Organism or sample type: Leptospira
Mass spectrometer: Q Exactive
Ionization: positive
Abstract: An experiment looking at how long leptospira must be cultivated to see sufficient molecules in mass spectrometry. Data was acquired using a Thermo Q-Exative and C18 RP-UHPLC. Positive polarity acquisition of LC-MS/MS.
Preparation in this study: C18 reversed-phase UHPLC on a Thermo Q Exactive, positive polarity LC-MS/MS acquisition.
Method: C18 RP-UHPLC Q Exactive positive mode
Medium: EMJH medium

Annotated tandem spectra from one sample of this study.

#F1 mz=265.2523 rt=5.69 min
{[265.2525,100%] precursor|[81.0699,51%] C6H9+|[69.0702,42%] C5H9+|[95.0856,40%] C7H11+|[83.0856,34%] C6H11+|[97.1011,32%] C7H13+|[247.2417,31%] C18H31+ loss of H2O|[121.1011,31%] C9H13+|[135.1167,30%] C10H15+|[80.9479,25%]|[55.0547,24%] C4H7+|[109.1010,22%] C8H13+|[107.0855,13%] C8H11+|[93.0699,12%] C7H9+|[67.0545,12%] C5H7+|[149.1320,12%] C11H17+|[57.0703,9%] C4H9+|[136.0615,9%]}
Result: Lipid FA 18:1 (C18H34O2, [M+H-H2O]+), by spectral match. Double-bond position and branching are not determined.

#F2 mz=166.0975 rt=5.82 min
{[124.0869,100%] C6H10N3+ loss of C2H2O|[166.0974,36%] precursor|[80.9480,18%]|[125.0709,10%] C6H9N2O+ loss of C2H3N|[84.9600,6%]|[148.0866,6%] C8H10N3+ loss of H2O|[83.0605,5%] C4H7N2+ loss of C4H5NO|[125.0904,5%]|[125.0820,4%]|[149.0707,4%] C8H9N2O+ loss of NH3|[107.0604,4%]|[59.0608,2%]|[102.9700,1%]|[84.0445,1%]|[123.0919,1%]}
Result: C8H12N3O+; most likely C8H11N3O as [M+H]+. No structure assigned.
Ranked candidates for C8H11N3O [M+H]+: N-(2,5-dimethylpyrimidin-4-yl)acetamide, CC(=O)Nc1nc(C)ncc1C (in silico), p=0.09; CC(=O)Nc1cnc(C)nc1C (in silico), p=0.04; CC(=O)Nc1nc(C)cnc1C (in silico), p=0.04; none of these, p=0.83

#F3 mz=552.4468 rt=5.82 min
{[239.1487,100%] C10H23O6+|[89.0597,68%]|[133.0860,60%]|[80.9479,31%]|[231.0840,13%]|[257.2249,12%]|[151.0976,8%]|[177.1121,8%]|[336.7433,7%]|[240.2615,7%]|[97.1015,7%] C7H13+|[68.9174,6%]|[82.9450,6%]|[75.0096,6%]|[76.0366,5%]}
Result: C29H62NO8+; most likely C29H58O8 as [M+NH4]+. No structure assigned.

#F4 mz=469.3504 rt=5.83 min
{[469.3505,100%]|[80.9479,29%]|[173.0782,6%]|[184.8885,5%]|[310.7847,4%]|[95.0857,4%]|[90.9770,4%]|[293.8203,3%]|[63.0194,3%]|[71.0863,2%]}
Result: Unknown.

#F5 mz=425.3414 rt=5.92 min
{[407.3308,100%] C29H43O+ loss of H2O|[215.1431,85%] C15H19O+|[425.3411,38%] precursor|[177.1637,37%] C13H21+|[217.1587,34%] C15H21O+|[408.3339,27%]|[311.2357,12%]|[187.1480,12%] C14H19+|[216.1465,9%]|[299.2360,8%] C21H31O+|[123.0804,8%] C8H11O+|[109.0645,6%] C7H9O+|[175.1117,6%] C12H15O+|[173.0963,5%] C12H13O+|[95.0853,5%] C7H11+|[109.1009,5%] C8H13+|[233.1530,4%] C15H21O2+|[121.1010,4%] C9H13+}
Result: Composition C29H45O2+; not identified further.

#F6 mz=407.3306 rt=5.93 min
{[215.1433,100%] C15H19O+|[407.3318,84%] precursor|[73.0288,41%]|[217.1588,35%] C15H21O+|[89.0597,18%]|[177.1640,16%] C13H21+|[151.0964,15%]|[80.9479,15%]|[187.1478,14%] C14H19+|[216.1466,11%]|[71.0857,7%] C5H11+|[57.0703,5%] C4H9+|[85.1012,5%] C6H13+|[145.1007,5%] C11H13+|[173.0970,4%] C12H13O+|[218.1613,4%]|[109.1012,4%]|[109.0651,4%]}
Result: Composition C29H43O+; not identified further. This ion alone may not settle the call.

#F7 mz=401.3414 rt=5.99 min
{[401.3413,100%] precursor|[95.0855,15%] C7H11+|[81.0700,15%] C6H9+|[383.3306,12%] C27H43O+ loss of H2O|[175.1116,9%] C12H15O+|[109.1011,9%] C8H13+|[365.3198,7%] C27H41+ loss of 2 H2O|[159.1168,6%] C12H15+|[157.1012,4%] C12H13+|[83.0856,4%] C6H11+|[107.0854,4%] C8H11+|[69.0702,4%] C5H9+|[123.1166,4%] C9H15+|[135.1164,4%] C10H15+|[147.1168,3%] C11H15+|[145.1008,3%] C11H13+|[173.1324,3%] C13H17+|[57.0703,3%] C4H9+}
Result: [M+H]+ of 7-Oxocholesterol (C27H44O2); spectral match. CC(C)CCCC(C)C1CCC2C3C(=O)C=C4CC(O)CCC4(C)C3CCC12C
